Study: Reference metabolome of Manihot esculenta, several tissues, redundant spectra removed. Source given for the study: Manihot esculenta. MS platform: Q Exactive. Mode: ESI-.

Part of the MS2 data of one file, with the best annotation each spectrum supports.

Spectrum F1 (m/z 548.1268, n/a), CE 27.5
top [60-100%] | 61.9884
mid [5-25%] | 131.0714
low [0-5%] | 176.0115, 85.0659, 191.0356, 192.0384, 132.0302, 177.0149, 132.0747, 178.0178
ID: Unassigned.

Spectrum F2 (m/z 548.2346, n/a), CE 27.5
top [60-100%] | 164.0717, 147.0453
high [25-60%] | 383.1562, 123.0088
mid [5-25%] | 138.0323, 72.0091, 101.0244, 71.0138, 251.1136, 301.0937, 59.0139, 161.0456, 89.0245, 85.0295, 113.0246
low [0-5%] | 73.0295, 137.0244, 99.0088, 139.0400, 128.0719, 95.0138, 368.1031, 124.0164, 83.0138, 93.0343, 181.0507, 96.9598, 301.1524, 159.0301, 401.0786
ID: Formula only (level 4): ion C24H38NO13-; adduct uncertain.
Annotated peaks: 59.0139: C2H3O2-; 71.0138: C3H3O2-; 72.0091: C2H2NO2-; 73.0295: C3H5O2-; 85.0295: C4H5O2-; 89.0245: C3H5O3-; 101.0244: C4H5O3-; 113.0246: C5H5O3-; 138.0323: C7H6O3-•; 147.0453: C9H7O2-; 161.0456: C6H9O5-; 164.0717: C9H10NO2-; 251.1136: C10H19O7-; 383.1562: C15H27O11-

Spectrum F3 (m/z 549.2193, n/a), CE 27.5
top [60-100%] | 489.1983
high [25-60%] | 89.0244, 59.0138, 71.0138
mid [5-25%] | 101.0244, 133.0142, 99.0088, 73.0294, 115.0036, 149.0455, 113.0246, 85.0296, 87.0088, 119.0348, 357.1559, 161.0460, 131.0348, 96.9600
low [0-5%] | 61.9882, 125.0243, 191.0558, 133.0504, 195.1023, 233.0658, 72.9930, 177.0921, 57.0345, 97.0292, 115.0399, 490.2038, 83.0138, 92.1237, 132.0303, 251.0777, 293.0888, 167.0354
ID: Ion formula C24H37O14-; adduct and structure open.
Annotated peaks: 59.0138: C2H3O2-; 71.0138: C3H3O2-; 73.0294: C3H5O2-; 85.0296: C4H5O2-; 87.0088: C3H3O3-; 89.0244: C3H5O3-; 99.0088: C4H3O3-; 101.0244: C4H5O3-; 113.0246: C5H5O3-; 115.0036: C4H3O4-; 119.0348: C4H7O4-; 125.0243: C6H5O3-; 131.0348: C5H7O4-; 133.0142: C4H5O5-; 149.0455: C5H9O5-; 161.0460: C6H9O5-; 191.0558: C7H11O6-; 357.1559: C17H25O8-; 489.1983: C22H33O12- loss of C2H4O2

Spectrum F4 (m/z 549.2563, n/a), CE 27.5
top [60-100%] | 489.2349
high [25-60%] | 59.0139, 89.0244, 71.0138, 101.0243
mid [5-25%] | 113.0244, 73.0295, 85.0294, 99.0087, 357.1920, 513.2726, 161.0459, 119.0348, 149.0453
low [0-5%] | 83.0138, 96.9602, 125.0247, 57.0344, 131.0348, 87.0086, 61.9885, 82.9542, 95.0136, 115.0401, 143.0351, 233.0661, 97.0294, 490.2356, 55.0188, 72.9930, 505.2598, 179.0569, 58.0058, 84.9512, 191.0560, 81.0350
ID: Level 3: related to the [M+CH3COO]- ion of a known compound, CC(C)=CCCC(C)=CCOC1OC(COC2OCC(O)(CO)C2O)C(O)C(O)C1O, with +C2H2O (+42.0106 Da). Likely C23H38O11, observed as [M+CH3COO]-. The formula is firmer than the structure.
Annotated peaks: 59.0139: C2H3O2-; 71.0138: C3H3O2-; 73.0295: C3H5O2-; 89.0244: C3H5O3-; 99.0087: C4H3O3-; 101.0243: C4H5O3-; 113.0244: C5H5O3-; 115.0401: C5H7O3-; 119.0348: C4H7O4-; 125.0247: C6H5O3-; 131.0348: C5H7O4-; 143.0351: C6H7O4-; 149.0453: C5H9O5-; 161.0459: C6H9O5-; 191.0560: C7H11O6-; 233.0661: C9H13O7-; 489.2349: C23H37O11- loss of C2H4O2

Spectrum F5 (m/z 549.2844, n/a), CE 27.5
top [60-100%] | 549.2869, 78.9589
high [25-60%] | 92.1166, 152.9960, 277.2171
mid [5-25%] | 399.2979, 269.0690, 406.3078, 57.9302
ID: No annotation.

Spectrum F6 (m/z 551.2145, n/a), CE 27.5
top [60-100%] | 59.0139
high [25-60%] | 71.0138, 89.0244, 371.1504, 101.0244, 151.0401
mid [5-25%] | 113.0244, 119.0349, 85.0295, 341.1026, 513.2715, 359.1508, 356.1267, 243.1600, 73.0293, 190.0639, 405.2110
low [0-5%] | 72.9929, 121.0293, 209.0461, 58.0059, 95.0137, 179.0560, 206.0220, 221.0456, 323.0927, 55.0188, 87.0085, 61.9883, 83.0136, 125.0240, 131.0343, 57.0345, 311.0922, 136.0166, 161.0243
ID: Ion C27H35O12-, likely [M-H]- of C27H36O12; structure open.
Annotated peaks: 59.0139: C2H3O2-; 71.0138: C3H3O2-; 72.9929: C2HO3-; 73.0293: C3H5O2-; 85.0295: C4H5O2-; 89.0244: C3H5O3-; 101.0244: C4H5O3-; 113.0244: C5H5O3-; 119.0349: C4H7O4-; 121.0293: C7H5O2-; 151.0401: C8H7O3-; 209.0461: C10H9O5-; 243.1600: C13H23O4-; 341.1026: C19H17O6-; 371.1504: C21H23O6-

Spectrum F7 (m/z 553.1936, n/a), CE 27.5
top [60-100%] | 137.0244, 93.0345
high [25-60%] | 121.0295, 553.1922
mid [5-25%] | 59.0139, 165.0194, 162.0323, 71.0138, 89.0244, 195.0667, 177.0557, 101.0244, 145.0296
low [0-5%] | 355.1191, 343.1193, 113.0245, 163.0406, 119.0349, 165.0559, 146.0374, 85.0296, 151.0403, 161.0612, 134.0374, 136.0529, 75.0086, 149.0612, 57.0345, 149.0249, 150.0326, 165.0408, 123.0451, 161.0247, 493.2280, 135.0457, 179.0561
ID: Ion formula C26H33O13-; adduct and structure open.
Annotated peaks: 59.0139: C2H3O2-; 71.0138: C3H3O2-; 89.0244: C3H5O3-; 93.0345: C6H5O-; 101.0244: C4H5O3-; 121.0295: C7H5O2-; 137.0244: C7H5O3-; 145.0296: C9H5O2-; 162.0323: C9H6O3-•; 165.0194: C8H5O4-; 177.0557: C10H9O3-; 195.0667: C10H11O4-; 343.1193: C19H19O6-; 355.1191: C20H19O6-; 553.1922: C26H33O13- (precursor)

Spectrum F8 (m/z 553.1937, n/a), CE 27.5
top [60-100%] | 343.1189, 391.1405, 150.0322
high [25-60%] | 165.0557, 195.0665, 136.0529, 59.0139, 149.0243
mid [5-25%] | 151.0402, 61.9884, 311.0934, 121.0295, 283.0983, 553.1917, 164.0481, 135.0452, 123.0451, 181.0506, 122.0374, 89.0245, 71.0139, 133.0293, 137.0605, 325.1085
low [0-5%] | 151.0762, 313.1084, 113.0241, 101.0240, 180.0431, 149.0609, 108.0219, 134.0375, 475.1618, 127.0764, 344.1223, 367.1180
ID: Ion formula C26H33O13-; adduct and structure open.
Annotated peaks: 59.0139: C2H3O2-; 71.0139: C3H3O2-; 89.0245: C3H5O3-; 113.0241: C5H5O3-; 121.0295: C7H5O2-; 123.0451: C7H7O2-; 133.0293: C8H5O2-; 135.0452: C8H7O2-; 136.0529: C8H8O2-•; 137.0605: C8H9O2-; 149.0243: C8H5O3-; 150.0322: C8H6O3-•; 151.0402: C8H7O3-; 151.0762: C9H11O2-; 164.0481: C9H8O3-•; 165.0557: C9H9O3-; 181.0506: C9H9O4-; 195.0665: C10H11O4-; 313.1084: C18H17O5-; 325.1085: C19H17O5-; 343.1189: C19H19O6-; 391.1405: C20H23O8-; 553.1917: C26H33O13- (precursor)

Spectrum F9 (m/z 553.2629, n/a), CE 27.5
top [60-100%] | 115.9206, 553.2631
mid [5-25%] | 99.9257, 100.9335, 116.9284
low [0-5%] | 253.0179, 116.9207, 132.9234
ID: No confident match or formula.

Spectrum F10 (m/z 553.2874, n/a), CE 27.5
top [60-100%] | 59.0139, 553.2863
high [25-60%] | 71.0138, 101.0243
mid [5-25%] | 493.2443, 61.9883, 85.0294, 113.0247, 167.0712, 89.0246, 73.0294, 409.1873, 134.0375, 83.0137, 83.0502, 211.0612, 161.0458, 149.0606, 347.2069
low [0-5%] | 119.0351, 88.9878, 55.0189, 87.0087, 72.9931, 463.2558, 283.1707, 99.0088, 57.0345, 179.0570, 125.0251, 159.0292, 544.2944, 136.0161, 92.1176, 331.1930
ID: Ion formula C25H45O13-; adduct and structure open.
Annotated peaks: 59.0139: C2H3O2-; 71.0138: C3H3O2-; 73.0294: C3H5O2-; 83.0137: C4H3O2-; 83.0502: C5H7O-; 85.0294: C4H5O2-; 89.0246: C3H5O3-; 101.0243: C4H5O3-; 113.0247: C5H5O3-; 119.0351: C4H7O4-; 149.0606: C9H9O2-; 161.0458: C6H9O5-; 167.0712: C9H11O3-; 211.0612: C10H11O5-; 347.2069: C17H31O7-; 553.2863: C25H45O13- (precursor)

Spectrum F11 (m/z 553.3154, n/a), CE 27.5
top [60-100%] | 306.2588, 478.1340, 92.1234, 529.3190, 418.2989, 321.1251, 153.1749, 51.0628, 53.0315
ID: Not annotated.

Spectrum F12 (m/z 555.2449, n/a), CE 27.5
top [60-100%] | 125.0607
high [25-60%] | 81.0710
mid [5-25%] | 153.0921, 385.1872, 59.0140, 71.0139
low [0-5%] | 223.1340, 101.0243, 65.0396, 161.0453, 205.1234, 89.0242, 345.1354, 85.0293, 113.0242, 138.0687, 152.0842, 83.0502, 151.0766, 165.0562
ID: Ion formula C27H39O12-; adduct and structure open.
Annotated peaks: 59.0140: C2H3O2-; 71.0139: C3H3O2-; 81.0710: C6H9-; 125.0607: C7H9O2-; 153.0921: C9H13O2-; 223.1340: C13H19O3-; 385.1872: C19H29O8-

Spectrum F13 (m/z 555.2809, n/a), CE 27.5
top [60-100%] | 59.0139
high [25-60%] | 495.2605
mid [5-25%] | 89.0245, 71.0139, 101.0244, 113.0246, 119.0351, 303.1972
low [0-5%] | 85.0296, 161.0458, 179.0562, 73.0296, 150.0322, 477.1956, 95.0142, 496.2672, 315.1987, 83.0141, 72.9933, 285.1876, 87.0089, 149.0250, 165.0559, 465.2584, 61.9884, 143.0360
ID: Ion formula C28H43O11-; adduct and structure open.
Annotated peaks: 59.0139: C2H3O2-; 71.0139: C3H3O2-; 85.0296: C4H5O2-; 89.0245: C3H5O3-; 101.0244: C4H5O3-; 113.0246: C5H5O3-; 119.0351: C4H7O4-; 161.0458: C6H9O5-; 303.1972: C19H27O3-; 495.2605: C26H39O9- loss of C2H4O2

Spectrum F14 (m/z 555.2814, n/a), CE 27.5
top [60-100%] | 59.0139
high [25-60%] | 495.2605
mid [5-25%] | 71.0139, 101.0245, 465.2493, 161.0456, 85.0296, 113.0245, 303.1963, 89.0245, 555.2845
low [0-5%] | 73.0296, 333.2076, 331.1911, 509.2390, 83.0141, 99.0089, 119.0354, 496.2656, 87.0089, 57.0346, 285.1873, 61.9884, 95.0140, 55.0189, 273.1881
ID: Ion formula C28H43O11-; adduct and structure open.
Annotated peaks: 59.0139: C2H3O2-; 71.0139: C3H3O2-; 73.0296: C3H5O2-; 85.0296: C4H5O2-; 89.0245: C3H5O3-; 101.0245: C4H5O3-; 113.0245: C5H5O3-; 161.0456: C6H9O5-; 303.1963: C19H27O3-; 333.2076: C20H29O4-; 465.2493: C25H37O8- loss of C3H6O3; 495.2605: C26H39O9- loss of C2H4O2; 555.2845: C28H43O11- (precursor)

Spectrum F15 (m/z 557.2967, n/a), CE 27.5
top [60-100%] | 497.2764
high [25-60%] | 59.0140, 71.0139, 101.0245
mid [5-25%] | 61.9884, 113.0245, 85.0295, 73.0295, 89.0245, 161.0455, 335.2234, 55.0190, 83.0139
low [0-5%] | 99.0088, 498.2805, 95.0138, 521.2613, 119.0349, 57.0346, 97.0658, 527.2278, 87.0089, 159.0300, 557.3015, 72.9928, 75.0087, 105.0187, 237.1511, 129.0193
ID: Ion formula C28H45O11-; adduct and structure open.
Annotated peaks: 55.0190: C3H3O-; 59.0140: C2H3O2-; 71.0139: C3H3O2-; 73.0295: C3H5O2-; 83.0139: C4H3O2-; 85.0295: C4H5O2-; 89.0245: C3H5O3-; 99.0088: C4H3O3-; 101.0245: C4H5O3-; 113.0245: C5H5O3-; 161.0455: C6H9O5-; 335.2234: C20H31O4-; 497.2764: C26H41O9- loss of C2H4O2; 557.3015: C28H45O11- (precursor)

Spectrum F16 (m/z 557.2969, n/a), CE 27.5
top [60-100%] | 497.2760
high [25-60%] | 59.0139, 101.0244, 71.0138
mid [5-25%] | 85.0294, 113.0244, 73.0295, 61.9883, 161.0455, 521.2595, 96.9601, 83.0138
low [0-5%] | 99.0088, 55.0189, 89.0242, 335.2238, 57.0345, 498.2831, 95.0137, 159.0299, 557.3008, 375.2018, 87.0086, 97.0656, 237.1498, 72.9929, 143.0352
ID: Ion formula C28H45O11-; adduct and structure open.
Annotated peaks: 55.0189: C3H3O-; 59.0139: C2H3O2-; 71.0138: C3H3O2-; 73.0295: C3H5O2-; 83.0138: C4H3O2-; 85.0294: C4H5O2-; 89.0242: C3H5O3-; 99.0088: C4H3O3-; 101.0244: C4H5O3-; 113.0244: C5H5O3-; 161.0455: C6H9O5-; 497.2760: C26H41O9- loss of C2H4O2; 557.3008: C28H45O11- (precursor)

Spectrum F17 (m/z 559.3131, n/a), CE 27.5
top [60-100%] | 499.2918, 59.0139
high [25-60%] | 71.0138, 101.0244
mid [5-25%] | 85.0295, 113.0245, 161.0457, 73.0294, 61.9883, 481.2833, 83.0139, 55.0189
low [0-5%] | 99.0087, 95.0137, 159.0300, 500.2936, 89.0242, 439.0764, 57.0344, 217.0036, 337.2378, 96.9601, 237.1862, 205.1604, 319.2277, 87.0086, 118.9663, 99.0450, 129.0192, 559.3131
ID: Ion formula C28H47O11-; adduct and structure open. Class: Prenol lipids.
Annotated peaks: 55.0189: C3H3O-; 59.0139: C2H3O2-; 71.0138: C3H3O2-; 73.0294: C3H5O2-; 83.0139: C4H3O2-; 85.0295: C4H5O2-; 99.0087: C4H3O3-; 101.0244: C4H5O3-; 113.0245: C5H5O3-; 161.0457: C6H9O5-; 499.2918: C26H43O9- loss of C2H4O2; 559.3131: C28H47O11- (precursor)

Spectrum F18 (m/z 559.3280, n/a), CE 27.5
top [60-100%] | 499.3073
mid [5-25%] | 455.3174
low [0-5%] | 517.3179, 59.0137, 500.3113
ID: Ion formula C32H47O8-; adduct and structure open.
Annotated peaks: 455.3174: C29H43O4-; 499.3073: C30H43O6- loss of C2H4O2
